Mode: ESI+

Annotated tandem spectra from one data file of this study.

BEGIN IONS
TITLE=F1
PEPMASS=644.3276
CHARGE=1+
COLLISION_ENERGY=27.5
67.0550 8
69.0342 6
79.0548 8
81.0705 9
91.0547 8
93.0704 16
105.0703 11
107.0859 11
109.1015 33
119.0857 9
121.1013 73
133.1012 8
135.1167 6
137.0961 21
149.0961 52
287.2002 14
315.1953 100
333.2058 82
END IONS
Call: C31H50NO13+; most likely C31H46O13 as [M+NH4]+. No structure assigned. Estimated probability 0.99.
Peak formulas, by exact mass: m/z 333.2058 C20H29O4+; m/z 315.1953 C20H27O3+; m/z 287.2002 C19H27O2+; m/z 149.0961 C10H13O+; m/z 137.0961 C9H13O+; m/z 135.1167 C10H15+; m/z 133.1012 C10H13+; m/z 121.1013 C9H13+; m/z 119.0857 C9H11+; m/z 109.1015 C8H13+; m/z 107.0859 C8H11+; m/z 105.0703 C8H9+; m/z 93.0704 C7H9+; m/z 91.0547 C7H7+; m/z 81.0705 C6H9+; m/z 79.0548 C6H7+; m/z 69.0342 C4H5O+; m/z 67.0550 C5H7+

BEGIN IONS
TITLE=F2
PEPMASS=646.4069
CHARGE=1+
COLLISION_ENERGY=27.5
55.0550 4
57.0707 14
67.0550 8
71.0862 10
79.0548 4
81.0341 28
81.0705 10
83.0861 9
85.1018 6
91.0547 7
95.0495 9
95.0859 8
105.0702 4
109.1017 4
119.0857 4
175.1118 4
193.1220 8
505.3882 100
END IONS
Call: Ion formula C33H61NO9P+; adduct and structure open. Estimated probability 0.98.
Peak formulas, by exact mass: m/z 505.3882 C31H53O5+; m/z 193.1220 C12H17O2+; m/z 119.0857 C9H11+; m/z 109.1017 C8H13+; m/z 95.0859 C7H11+; m/z 95.0495 C6H7O+; m/z 91.0547 C7H7+; m/z 85.1018 C6H13+; m/z 83.0861 C6H11+; m/z 81.0705 C6H9+; m/z 81.0341 C5H5O+; m/z 71.0862 C5H11+; m/z 67.0550 C5H7+; m/z 57.0707 C4H9+; m/z 55.0550 C4H7+

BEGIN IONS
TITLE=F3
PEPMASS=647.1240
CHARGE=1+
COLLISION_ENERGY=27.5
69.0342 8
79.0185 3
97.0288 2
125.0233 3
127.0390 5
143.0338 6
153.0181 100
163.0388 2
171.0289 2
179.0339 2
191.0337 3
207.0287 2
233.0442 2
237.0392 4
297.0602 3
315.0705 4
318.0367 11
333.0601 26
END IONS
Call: Ion formula C29H27O17+; adduct and structure open. Estimated probability 1.00.
Peak formulas, by exact mass: m/z 333.0601 C16H13O8+; m/z 318.0367 C15H10O8+•; m/z 315.0705 C13H15O9+; m/z 237.0392 C11H9O6+; m/z 153.0181 C7H5O4+; m/z 143.0338 C6H7O4+; m/z 127.0390 C6H7O3+; m/z 69.0342 C4H5O+

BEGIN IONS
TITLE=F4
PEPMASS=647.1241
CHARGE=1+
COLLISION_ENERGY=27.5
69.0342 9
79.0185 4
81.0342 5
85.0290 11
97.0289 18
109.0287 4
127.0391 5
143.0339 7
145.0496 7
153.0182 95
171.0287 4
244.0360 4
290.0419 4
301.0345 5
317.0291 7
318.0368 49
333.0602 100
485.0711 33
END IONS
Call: C29H27O17+; most likely C29H26O17 as [M+H]+. No structure assigned. Estimated probability 0.94.
Peak formulas, by exact mass: m/z 485.0711 C23H17O12+; m/z 333.0602 C16H13O8+; m/z 318.0368 C15H10O8+•; m/z 317.0291 C15H9O8+; m/z 301.0345 C15H9O7+; m/z 171.0287 C7H7O5+; m/z 153.0182 C7H5O4+; m/z 145.0496 C6H9O4+; m/z 143.0339 C6H7O4+; m/z 127.0391 C6H7O3+; m/z 97.0289 C5H5O2+; m/z 85.0290 C4H5O2+; m/z 81.0342 C5H5O+; m/z 79.0185 C5H3O+; m/z 69.0342 C4H5O+

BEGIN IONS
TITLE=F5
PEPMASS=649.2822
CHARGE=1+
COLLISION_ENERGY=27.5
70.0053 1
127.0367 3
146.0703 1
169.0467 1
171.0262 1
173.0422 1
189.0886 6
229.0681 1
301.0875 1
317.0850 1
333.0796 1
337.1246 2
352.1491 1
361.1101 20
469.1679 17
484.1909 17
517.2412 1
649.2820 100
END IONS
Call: C31H46NaO13+; most likely C31H46O13 as [M+Na]+. No structure assigned. Estimated probability 0.95.
Peak formulas, by exact mass: m/z 649.2820 C31H46NaO13+ precursor; m/z 517.2412 C26H38NaO9+; m/z 484.1909 C21H33NaO11+•; m/z 469.1679 C20H30NaO11+; m/z 361.1101 C13H22NaO10+; m/z 337.1246 C15H22NaO7+; m/z 333.0796 C11H18NaO10+; m/z 317.0850 C11H18NaO9+; m/z 229.0681 C8H14NaO6+; m/z 189.0886 C10H14NaO2+; m/z 169.0467 C6H10NaO4+; m/z 127.0367 C4H8NaO3+

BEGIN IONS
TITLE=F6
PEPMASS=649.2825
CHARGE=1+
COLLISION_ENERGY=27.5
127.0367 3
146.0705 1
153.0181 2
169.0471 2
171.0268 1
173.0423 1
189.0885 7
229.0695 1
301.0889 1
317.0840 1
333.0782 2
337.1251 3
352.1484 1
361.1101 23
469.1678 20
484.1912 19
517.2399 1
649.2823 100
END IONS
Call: C31H46NaO13+; most likely C31H46O13 as [M+Na]+. No structure assigned. Estimated probability 0.95.
Peak formulas, by exact mass: m/z 649.2823 C31H46NaO13+ precursor; m/z 517.2399 C26H38NaO9+; m/z 484.1912 C21H33NaO11+•; m/z 469.1678 C20H30NaO11+; m/z 361.1101 C13H22NaO10+; m/z 337.1251 C15H22NaO7+; m/z 333.0782 C11H18NaO10+; m/z 317.0840 C11H18NaO9+; m/z 301.0889 C11H18NaO8+; m/z 189.0885 C10H14NaO2+; m/z 169.0471 C6H10NaO4+; m/z 153.0181 C7H5O4+; m/z 127.0367 C4H8NaO3+

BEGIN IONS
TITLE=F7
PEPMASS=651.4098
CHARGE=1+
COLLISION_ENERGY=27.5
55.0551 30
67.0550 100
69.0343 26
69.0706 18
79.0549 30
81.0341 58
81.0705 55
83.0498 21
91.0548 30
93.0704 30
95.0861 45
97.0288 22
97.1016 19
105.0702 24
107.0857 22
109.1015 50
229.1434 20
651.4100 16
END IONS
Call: Ion formula C36H59O10+; adduct and structure open. Estimated probability 0.99.
Peak formulas, by exact mass: m/z 651.4100 C36H59O10+ precursor; m/z 229.1434 C12H21O4+; m/z 109.1015 C8H13+; m/z 107.0857 C8H11+; m/z 105.0702 C8H9+; m/z 97.1016 C7H13+; m/z 97.0288 C5H5O2+; m/z 95.0861 C7H11+; m/z 93.0704 C7H9+; m/z 91.0548 C7H7+; m/z 83.0498 C5H7O+; m/z 81.0705 C6H9+; m/z 81.0341 C5H5O+; m/z 79.0549 C6H7+; m/z 69.0706 C5H9+; m/z 69.0343 C4H5O+; m/z 67.0550 C5H7+; m/z 55.0551 C4H7+

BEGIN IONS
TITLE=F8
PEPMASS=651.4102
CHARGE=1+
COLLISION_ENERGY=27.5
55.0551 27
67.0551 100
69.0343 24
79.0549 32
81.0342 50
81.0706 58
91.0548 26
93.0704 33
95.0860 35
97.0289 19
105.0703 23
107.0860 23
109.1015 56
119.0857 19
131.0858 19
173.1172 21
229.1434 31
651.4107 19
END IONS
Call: Ion formula C36H59O10+; adduct and structure open. Estimated probability 0.99.
Peak formulas, by exact mass: m/z 651.4107 C36H59O10+ precursor; m/z 229.1434 C12H21O4+; m/z 173.1172 C9H17O3+; m/z 131.0858 C10H11+; m/z 119.0857 C9H11+; m/z 109.1015 C8H13+; m/z 107.0860 C8H11+; m/z 105.0703 C8H9+; m/z 97.0289 C5H5O2+; m/z 95.0860 C7H11+; m/z 93.0704 C7H9+; m/z 91.0548 C7H7+; m/z 81.0706 C6H9+; m/z 81.0342 C5H5O+; m/z 79.0549 C6H7+; m/z 69.0343 C4H5O+; m/z 67.0551 C5H7+; m/z 55.0551 C4H7+

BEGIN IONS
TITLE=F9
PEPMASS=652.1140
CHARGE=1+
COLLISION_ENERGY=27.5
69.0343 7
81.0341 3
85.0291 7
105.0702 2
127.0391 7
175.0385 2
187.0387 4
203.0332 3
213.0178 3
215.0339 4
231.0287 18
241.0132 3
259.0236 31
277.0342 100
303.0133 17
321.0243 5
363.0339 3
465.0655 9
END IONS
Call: C27H26NO18+; most likely C27H22O18 as [M+NH4]+. No structure assigned. Estimated probability 0.99.
Peak formulas, by exact mass: m/z 465.0655 C20H17O13+; m/z 321.0243 C14H9O9+; m/z 277.0342 C13H9O7+; m/z 259.0236 C13H7O6+; m/z 231.0287 C12H7O5+; m/z 215.0339 C12H7O4+; m/z 187.0387 C11H7O3+; m/z 127.0391 C6H7O3+; m/z 85.0291 C4H5O2+; m/z 69.0343 C4H5O+

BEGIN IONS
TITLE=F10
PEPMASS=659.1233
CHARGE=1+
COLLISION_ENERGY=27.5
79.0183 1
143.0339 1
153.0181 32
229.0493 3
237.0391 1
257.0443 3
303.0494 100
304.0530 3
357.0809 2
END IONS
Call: Ion formula C30H27O17+; adduct and structure open. Estimated probability 0.97.
Possible structures for C30H27O17 [M]+ (probability): CC(=O)OCC1OC(Oc2cc3c(=O)cc(O)cc-3oc2-c2cc(O)c(O)c(O)c2)C([O+]=C(O)c2cc(O)c(O)c(O)c2)C(O)C1O, p=10%; CC(=O)OCC1OC(Oc2cc(-c3[o+]c4cc(O)cc(O)c4cc3O)cc(O)c2O)C(OC(=O)c2cc(O)c(O)c(O)c2)C(O)C1O, p=4%; something else, p=86%
Peak formulas, by exact mass: m/z 303.0494 C15H11O7+; m/z 153.0181 C7H5O4+

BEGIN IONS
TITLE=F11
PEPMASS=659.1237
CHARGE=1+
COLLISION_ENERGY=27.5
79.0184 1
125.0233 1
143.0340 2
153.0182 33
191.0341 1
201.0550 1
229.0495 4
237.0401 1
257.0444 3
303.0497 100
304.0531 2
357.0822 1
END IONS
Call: Ion formula C30H27O17+; adduct and structure open. Class: Flavonoids. Estimated probability 0.97.
Possible structures for C30H27O17 [M]+ (probability): CC(=O)OCC1OC(Oc2cc3c(=O)cc(O)cc-3oc2-c2cc(O)c(O)c(O)c2)C([O+]=C(O)c2cc(O)c(O)c(O)c2)C(O)C1O, p=10%; CC(=O)OCC1OC(Oc2cc(-c3[o+]c4cc(O)cc(O)c4cc3O)cc(O)c2O)C(OC(=O)c2cc(O)c(O)c(O)c2)C(O)C1O, p=4%; something else, p=86%
Peak formulas, by exact mass: m/z 303.0497 C15H11O7+; m/z 153.0182 C7H5O4+

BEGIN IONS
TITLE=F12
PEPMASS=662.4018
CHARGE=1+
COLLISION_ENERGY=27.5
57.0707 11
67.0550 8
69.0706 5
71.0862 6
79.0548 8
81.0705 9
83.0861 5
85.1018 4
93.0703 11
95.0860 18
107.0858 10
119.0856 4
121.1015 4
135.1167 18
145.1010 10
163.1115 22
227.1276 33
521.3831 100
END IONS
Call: Ion formula C33H61NO10P+; adduct and structure open. Estimated probability 0.99.
Peak formulas, by exact mass: m/z 521.3831 C31H53O6+; m/z 227.1276 C12H19O4+; m/z 163.1115 C11H15O+; m/z 145.1010 C11H13+; m/z 135.1167 C10H15+; m/z 121.1015 C9H13+; m/z 119.0856 C9H11+; m/z 107.0858 C8H11+; m/z 95.0860 C7H11+; m/z 93.0703 C7H9+; m/z 85.1018 C6H13+; m/z 83.0861 C6H11+; m/z 81.0705 C6H9+; m/z 79.0548 C6H7+; m/z 71.0862 C5H11+; m/z 69.0706 C5H9+; m/z 67.0550 C5H7+; m/z 57.0707 C4H9+

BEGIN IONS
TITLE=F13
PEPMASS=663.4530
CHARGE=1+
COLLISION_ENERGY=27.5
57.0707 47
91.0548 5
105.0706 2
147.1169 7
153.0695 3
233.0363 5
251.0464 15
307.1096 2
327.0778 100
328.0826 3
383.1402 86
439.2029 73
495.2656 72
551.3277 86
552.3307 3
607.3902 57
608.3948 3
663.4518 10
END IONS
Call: Level 3: C42H63O4P | [M+H]+ | Tris(2,4-di-tert-butylphenyl)phosphate or isomer | CC(C)(C)c1ccc(OP(=O)(Oc2ccc(C(C)(C)C)cc2C(C)(C)C)Oc2ccc(C(C)(C)C)cc2C(C)(C)C)c(C(C)(C)C)c1.
Peak formulas, by exact mass: m/z 663.4518 C42H64O4P+ precursor; m/z 607.3902 C38H56O4P+; m/z 551.3277 C34H48O4P+; m/z 495.2656 C30H40O4P+; m/z 439.2029 C26H32O4P+; m/z 383.1402 C22H24O4P+; m/z 327.0778 C18H16O4P+

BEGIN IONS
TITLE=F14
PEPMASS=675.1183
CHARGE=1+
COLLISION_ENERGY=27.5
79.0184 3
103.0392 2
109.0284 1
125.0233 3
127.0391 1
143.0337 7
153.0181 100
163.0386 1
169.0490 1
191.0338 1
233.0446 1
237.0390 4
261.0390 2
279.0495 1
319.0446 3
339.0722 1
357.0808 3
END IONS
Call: Best ion formula, uncertain: C30H27O18+. Estimated probability 0.83.
Peak formulas, by exact mass: m/z 237.0390 C11H9O6+; m/z 153.0181 C7H5O4+; m/z 143.0337 C6H7O4+

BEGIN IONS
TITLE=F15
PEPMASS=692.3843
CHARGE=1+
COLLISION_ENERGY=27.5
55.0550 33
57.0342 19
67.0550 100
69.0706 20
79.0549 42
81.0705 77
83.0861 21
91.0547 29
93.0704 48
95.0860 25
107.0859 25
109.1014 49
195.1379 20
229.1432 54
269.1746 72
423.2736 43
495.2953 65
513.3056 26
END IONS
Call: C33H58NO14+; most likely C33H54O14 as [M+NH4]+. No structure assigned. Estimated probability 0.95.
Peak formulas, by exact mass: m/z 513.3056 C27H45O9+; m/z 495.2953 C27H43O8+; m/z 423.2736 C24H39O6+; m/z 269.1746 C15H25O4+; m/z 229.1432 C12H21O4+; m/z 195.1379 C12H19O2+; m/z 109.1014 C8H13+; m/z 107.0859 C8H11+; m/z 95.0860 C7H11+; m/z 93.0704 C7H9+; m/z 91.0547 C7H7+; m/z 83.0861 C6H11+; m/z 81.0705 C6H9+; m/z 79.0549 C6H7+; m/z 69.0706 C5H9+; m/z 67.0550 C5H7+; m/z 57.0342 C3H5O+; m/z 55.0550 C4H7+

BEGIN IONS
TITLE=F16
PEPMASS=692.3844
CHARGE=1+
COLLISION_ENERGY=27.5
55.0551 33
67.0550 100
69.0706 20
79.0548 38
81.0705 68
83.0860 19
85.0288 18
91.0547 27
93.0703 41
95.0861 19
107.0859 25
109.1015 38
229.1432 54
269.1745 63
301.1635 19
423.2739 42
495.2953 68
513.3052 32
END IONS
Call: C33H58NO14+; most likely C33H54O14 as [M+NH4]+. No structure assigned. Estimated probability 0.95.
Peak formulas, by exact mass: m/z 513.3052 C27H45O9+; m/z 495.2953 C27H43O8+; m/z 423.2739 C24H39O6+; m/z 301.1635 C15H25O6+; m/z 269.1745 C15H25O4+; m/z 229.1432 C12H21O4+; m/z 109.1015 C8H13+; m/z 107.0859 C8H11+; m/z 95.0861 C7H11+; m/z 93.0703 C7H9+; m/z 91.0547 C7H7+; m/z 85.0288 C4H5O2+; m/z 83.0860 C6H11+; m/z 81.0705 C6H9+; m/z 79.0548 C6H7+; m/z 69.0706 C5H9+; m/z 67.0550 C5H7+; m/z 55.0551 C4H7+

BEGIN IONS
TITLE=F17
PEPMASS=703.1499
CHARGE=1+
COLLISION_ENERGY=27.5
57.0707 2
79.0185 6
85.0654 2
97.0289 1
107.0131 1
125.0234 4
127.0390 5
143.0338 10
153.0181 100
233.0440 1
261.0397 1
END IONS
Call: Best ion formula, uncertain: C32H31O18+. Estimated probability 0.71.
Peak formulas, by exact mass: m/z 153.0181 C7H5O4+; m/z 143.0338 C6H7O4+; m/z 127.0390 C6H7O3+; m/z 125.0234 C6H5O3+; m/z 79.0185 C5H3O+

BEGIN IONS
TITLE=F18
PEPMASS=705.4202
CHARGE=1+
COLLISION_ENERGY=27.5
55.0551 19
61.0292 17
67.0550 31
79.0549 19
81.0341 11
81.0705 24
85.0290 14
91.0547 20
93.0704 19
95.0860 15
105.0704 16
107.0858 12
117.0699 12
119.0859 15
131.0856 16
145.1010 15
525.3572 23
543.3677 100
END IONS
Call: Ion formula C39H61O11+; adduct and structure open. Estimated probability 0.96.
Peak formulas, by exact mass: m/z 543.3677 C33H51O6+; m/z 525.3572 C33H49O5+; m/z 145.1010 C11H13+; m/z 131.0856 C10H11+; m/z 119.0859 C9H11+; m/z 117.0699 C9H9+; m/z 107.0858 C8H11+; m/z 105.0704 C8H9+; m/z 95.0860 C7H11+; m/z 93.0704 C7H9+; m/z 91.0547 C7H7+; m/z 85.0290 C4H5O2+; m/z 81.0705 C6H9+; m/z 81.0341 C5H5O+; m/z 79.0549 C6H7+; m/z 67.0550 C5H7+; m/z 61.0292 C2H5O2+; m/z 55.0551 C4H7+

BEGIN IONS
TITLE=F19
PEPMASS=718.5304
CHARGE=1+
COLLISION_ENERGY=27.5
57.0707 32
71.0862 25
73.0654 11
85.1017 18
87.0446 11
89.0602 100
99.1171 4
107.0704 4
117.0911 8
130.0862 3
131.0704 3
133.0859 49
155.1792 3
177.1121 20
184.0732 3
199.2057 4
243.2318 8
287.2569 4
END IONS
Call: C35H76NO13+; most likely C35H72O13 as [M+NH4]+. No structure assigned. Class: Organooxygen compounds. Estimated probability 0.99.
Possible structures for C35H72O13 [M+NH4]+ (probability): CCCCCCCCCCCOCCOCCOCCOCCOCCOCCOCCOCCOCCOCCOCCOCCO, p=48%; something else, p=52%
Peak formulas, by exact mass: m/z 243.2318 C15H31O2+; m/z 199.2057 C13H27O+; m/z 177.1121 C8H17O4+; m/z 133.0859 C6H13O3+; m/z 117.0911 C6H13O2+; m/z 107.0704 C4H11O3+; m/z 99.1171 C7H15+; m/z 89.0602 C4H9O2+; m/z 87.0446 C4H7O2+; m/z 85.1017 C6H13+; m/z 73.0654 C4H9O+; m/z 71.0862 C5H11+; m/z 57.0707 C4H9+

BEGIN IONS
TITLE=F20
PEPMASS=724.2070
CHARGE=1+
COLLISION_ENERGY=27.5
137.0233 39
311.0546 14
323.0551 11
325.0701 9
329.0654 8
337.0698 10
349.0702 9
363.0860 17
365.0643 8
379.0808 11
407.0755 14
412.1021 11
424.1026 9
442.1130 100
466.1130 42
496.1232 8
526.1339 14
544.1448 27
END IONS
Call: C32H38NO18+; most likely C32H37NO18 as [M+H]+. No structure assigned. Estimated probability 0.91.
Peak formulas, by exact mass: m/z 544.1448 C26H26NO12+; m/z 526.1339 C26H24NO11+; m/z 496.1232 C25H22NO10+; m/z 466.1130 C24H20NO9+; m/z 442.1130 C22H20NO9+; m/z 424.1026 C22H18NO8+; m/z 412.1021 C21H18NO8+; m/z 407.0755 C22H15O8+; m/z 379.0808 C21H15O7+; m/z 365.0643 C20H13O7+; m/z 363.0860 C21H15O6+; m/z 349.0702 C20H13O6+; m/z 337.0698 C19H13O6+; m/z 329.0654 C17H13O7+; m/z 325.0701 C18H13O6+; m/z 323.0551 C18H11O6+; m/z 311.0546 C17H11O6+; m/z 137.0233 C7H5O3+
